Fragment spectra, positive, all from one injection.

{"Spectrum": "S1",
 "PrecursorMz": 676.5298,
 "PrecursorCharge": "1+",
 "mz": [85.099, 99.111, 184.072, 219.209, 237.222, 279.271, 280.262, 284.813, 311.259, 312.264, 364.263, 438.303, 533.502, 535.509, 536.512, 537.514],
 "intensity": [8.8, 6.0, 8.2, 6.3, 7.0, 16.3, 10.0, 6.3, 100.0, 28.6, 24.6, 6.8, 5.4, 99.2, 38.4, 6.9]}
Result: Composition C37H75NO7P+; not identified further. Retention time: 571 s.
Peak assignments: 85.099 C6H13+; 219.209 C16H27+; 280.262 C18H34NO+; 533.502 C32H70O3P+; 535.509 C35H67O3+

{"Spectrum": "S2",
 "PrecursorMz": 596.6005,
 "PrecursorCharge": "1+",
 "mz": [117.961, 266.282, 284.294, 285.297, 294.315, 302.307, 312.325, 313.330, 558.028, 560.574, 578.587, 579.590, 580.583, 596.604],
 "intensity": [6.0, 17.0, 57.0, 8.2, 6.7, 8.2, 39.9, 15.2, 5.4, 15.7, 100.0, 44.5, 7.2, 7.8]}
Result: Level 3: C38H77NO3 | [M+H]+ | Cer 38:0;O2 or isomer. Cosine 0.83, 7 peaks. Retention time: 655 s.
Peak assignments: 266.282 C18H36N+; 284.294 C18H38NO+; 294.315 C20H40N+; 312.325 C20H42NO+; 560.574 C38H74NO+ (2 H2O lost); 578.587 C38H76NO2+ (H2O lost)

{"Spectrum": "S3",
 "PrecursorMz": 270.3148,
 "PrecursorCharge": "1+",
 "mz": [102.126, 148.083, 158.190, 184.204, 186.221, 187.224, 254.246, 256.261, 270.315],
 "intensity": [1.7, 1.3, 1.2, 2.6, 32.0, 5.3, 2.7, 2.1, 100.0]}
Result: Composition C18H40N+; not identified further. Likely class: Organonitrogen compounds. Retention time: 731 s.
Peak assignments: 102.126 C6H16N+; 184.204 C12H26N+ (C6H14 lost); 186.221 C12H28N+ (C6H12 lost); 270.315 C18H40N+ (precursor)

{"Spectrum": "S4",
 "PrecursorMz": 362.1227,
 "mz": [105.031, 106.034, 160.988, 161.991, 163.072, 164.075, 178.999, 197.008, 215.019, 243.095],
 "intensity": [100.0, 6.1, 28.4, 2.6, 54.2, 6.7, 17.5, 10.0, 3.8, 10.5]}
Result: Unassigned. Retention time: 407 s.

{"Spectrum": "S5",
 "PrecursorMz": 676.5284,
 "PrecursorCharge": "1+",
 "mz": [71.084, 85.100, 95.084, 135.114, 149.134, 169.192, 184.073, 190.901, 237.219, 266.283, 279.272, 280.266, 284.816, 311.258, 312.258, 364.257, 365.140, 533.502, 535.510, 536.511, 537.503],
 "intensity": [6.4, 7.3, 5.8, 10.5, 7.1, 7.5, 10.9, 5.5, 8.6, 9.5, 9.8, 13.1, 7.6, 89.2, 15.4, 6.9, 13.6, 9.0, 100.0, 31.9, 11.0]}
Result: Composition C37H75NO7P+; not identified further. Likely class: Glycerophospholipids. Retention time: 571 s.
Peak assignments: 71.084 C5H11+; 85.100 C6H13+; 95.084 C7H11+; 135.114 C10H15+; 169.192 C12H25+; 237.219 C16H29O+; 266.283 C18H36N+; 533.502 C32H70O3P+; 535.510 C35H67O3+

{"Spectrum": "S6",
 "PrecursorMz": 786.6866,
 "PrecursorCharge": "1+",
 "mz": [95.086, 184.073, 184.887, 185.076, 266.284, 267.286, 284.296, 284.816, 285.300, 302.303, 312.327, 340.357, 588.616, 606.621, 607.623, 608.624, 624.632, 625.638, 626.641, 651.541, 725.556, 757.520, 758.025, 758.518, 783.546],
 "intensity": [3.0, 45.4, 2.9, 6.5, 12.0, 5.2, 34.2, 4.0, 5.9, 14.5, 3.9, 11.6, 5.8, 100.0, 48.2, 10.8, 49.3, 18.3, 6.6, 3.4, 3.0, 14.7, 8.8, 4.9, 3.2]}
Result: Level 4: C46H91NO8 | [M+H]+. Retention time: 569 s.
Peak assignments: 184.073 C12H10NO+; 266.284 C18H36N+; 302.303 C18H40NO2+; 340.357 C22H46NO+; 624.632 C44H82N+

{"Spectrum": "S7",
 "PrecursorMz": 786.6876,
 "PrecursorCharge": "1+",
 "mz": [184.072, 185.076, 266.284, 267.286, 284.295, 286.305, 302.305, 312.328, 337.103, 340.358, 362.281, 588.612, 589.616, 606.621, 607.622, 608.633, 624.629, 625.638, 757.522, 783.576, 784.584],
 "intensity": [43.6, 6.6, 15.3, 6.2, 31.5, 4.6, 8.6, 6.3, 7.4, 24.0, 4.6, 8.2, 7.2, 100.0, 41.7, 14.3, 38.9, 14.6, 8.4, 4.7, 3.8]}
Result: C46H92NO8+ fits the precursor and fragments; [M+H]+ of C46H91NO8. Structure not assigned. Retention time: 572 s.
Peak assignments: 184.072 C12H10NO+; 266.284 C18H36N+; 284.295 C18H38NO+; 286.305 C18H40NO+; 302.305 C18H40NO2+; 362.281 C26H36N+; 589.616 C41H81O+; 608.633 C40H82NO2+; 624.629 C40H82NO3+; 625.638 C41H85O3+

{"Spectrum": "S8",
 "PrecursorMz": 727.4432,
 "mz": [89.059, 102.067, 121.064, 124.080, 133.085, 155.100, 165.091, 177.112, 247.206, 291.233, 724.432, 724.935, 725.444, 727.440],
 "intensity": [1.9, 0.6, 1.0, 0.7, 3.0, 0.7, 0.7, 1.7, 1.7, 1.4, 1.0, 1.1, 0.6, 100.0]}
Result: Not annotated. Retention time: 416 s.

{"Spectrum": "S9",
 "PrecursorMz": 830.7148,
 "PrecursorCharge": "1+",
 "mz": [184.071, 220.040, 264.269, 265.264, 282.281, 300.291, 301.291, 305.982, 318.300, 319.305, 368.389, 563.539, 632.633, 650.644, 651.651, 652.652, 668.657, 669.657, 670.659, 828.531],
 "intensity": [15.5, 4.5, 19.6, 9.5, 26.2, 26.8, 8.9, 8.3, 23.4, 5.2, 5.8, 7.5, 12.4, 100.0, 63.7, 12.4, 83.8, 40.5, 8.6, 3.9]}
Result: Ion C48H96NO9+, likely [M+H]+ of C48H95NO9; structure open. Likely class: Fatty Acyls. Retention time: 583 s.
Peak assignments: 220.040 C7H10NO7+; 264.269 C18H34N+; 318.300 C18H40NO3+; 368.389 C24H50NO+; 563.539 C37H71O3+; 632.633 C42H82NO2+; 650.644 C42H84NO3+; 651.651 C43H87O3+; 668.657 C46H86NO+

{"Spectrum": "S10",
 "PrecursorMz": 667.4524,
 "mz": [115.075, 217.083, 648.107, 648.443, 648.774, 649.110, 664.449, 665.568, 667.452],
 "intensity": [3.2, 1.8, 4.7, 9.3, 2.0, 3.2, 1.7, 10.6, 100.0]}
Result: No confident match or formula. Retention time: 671 s.

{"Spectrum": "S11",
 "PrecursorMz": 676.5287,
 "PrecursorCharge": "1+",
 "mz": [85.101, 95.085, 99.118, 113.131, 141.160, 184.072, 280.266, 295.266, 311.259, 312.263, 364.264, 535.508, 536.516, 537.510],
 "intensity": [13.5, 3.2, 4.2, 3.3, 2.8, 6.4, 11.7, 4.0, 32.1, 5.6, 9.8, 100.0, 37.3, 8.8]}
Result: Composition C37H75NO7P+; not identified further. Likely class: Glycerophospholipids. Retention time: 577 s.
Peak assignments: 85.101 C6H13+; 535.508 C35H67O3+

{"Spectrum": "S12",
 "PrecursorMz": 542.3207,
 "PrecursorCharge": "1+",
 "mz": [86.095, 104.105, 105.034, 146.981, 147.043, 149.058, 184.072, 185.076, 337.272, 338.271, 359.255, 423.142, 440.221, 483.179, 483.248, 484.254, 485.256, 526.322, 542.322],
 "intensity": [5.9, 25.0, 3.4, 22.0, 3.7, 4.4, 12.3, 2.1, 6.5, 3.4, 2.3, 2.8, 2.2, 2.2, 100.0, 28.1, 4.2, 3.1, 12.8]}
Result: Ion C26H50NNaO7P+, likely [M+Na]+ of C26H50NO7P; structure open. Likely class: Glycerophospholipids. Retention time: 378 s.
Peak assignments: 86.095 C5H12N+; 104.105 C5H14NO+; 149.058 C9H9O2+; 483.248 C23H41NaO7P+ (C3H9N lost); 542.322 C26H50NNaO7P+ (precursor)

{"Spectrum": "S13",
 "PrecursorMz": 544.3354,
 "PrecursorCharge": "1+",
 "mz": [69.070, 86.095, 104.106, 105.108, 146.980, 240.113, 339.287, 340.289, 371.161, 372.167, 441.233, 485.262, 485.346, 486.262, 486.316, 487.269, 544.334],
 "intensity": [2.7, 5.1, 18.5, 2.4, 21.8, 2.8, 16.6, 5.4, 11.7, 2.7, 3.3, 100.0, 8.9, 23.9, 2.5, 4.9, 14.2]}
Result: Ion C26H52NNaO7P+, likely [M+Na]+ of C26H52NO7P; structure open. Likely class: Glycerophospholipids. Retention time: 401 s.
Peak assignments: 86.095 C5H12N+; 104.106 C5H14NO+; 146.980 C2H5NaO4P+; 485.262 C23H43NaO7P+ (C3H9N lost); 544.334 C26H52NNaO7P+ (precursor)

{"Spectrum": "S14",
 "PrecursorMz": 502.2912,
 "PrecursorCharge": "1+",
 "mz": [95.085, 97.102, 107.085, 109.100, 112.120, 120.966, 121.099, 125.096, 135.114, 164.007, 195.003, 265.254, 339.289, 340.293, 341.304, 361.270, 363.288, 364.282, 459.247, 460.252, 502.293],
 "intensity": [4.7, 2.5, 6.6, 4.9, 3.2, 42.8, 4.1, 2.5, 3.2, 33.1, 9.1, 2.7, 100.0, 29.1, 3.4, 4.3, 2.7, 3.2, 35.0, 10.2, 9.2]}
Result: Level 3: C23H46NO7P | [M+Na]+ | LPE 18:1 or isomer. The chain is known only by its carbons and double bonds. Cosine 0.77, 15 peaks. Retention time: 391 s.
Peak assignments: 95.085 C7H11+; 97.102 C7H13+; 107.085 C8H11+; 109.100 C8H13+; 120.966 C2H2O4P+; 164.007 C2H8NNaO4P+; 339.289 C21H39O3+; 341.304 C21H41O3+; 459.247 C21H41NaO7P+ (C2H5N lost)

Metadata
Organism or sample type: Homo sapiens
Mass spectrometer: maXis
Run details: material: vaginal swab; method: C18 RP-UHPLC, positive, Bruker maXis Impact; treatment: after probiotic supplement; clinical group: pregnant
Dataset: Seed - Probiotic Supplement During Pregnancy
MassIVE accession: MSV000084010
